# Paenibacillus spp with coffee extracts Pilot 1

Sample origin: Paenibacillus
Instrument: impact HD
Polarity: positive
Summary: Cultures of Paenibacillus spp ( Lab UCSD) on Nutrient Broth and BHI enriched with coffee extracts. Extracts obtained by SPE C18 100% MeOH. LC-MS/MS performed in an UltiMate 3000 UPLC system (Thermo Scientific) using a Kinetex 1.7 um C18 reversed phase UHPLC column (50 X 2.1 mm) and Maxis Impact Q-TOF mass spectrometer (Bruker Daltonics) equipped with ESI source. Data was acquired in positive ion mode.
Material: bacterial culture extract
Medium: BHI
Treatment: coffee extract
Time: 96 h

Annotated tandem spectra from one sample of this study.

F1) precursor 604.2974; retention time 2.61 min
70.0204 162
116.0359 184
136.0441 420
169.1064 740
197.1042 613 C8H13N4O2+
227.0817 698
233.1075 643
261.1061 999 C19H14F+
326.1573 779 C20H20F2N2+•
360.1818 318
441.2268 246
489.2302 503 C26H27F2N8+
490.2339 173
604.3002 388 C31H36F2N9O2+ precursor
Annotation: Best formula C31H35F2N9O2 as [M+H]+; not identified further.

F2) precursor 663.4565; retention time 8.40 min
104.9548 36
383.1313 85
384.1369 37
439.1987 356
440.2017 120
495.2609 999
496.2681 341
497.2687 47
551.3284 582 C34H48O4P+
552.3296 264
553.3319 37
607.3912 242 C38H56O4P+
608.3909 103
663.4531 93 C42H64O4P+ precursor
Annotation: Best formula C42H63O4P as [M+H]+; not identified further.
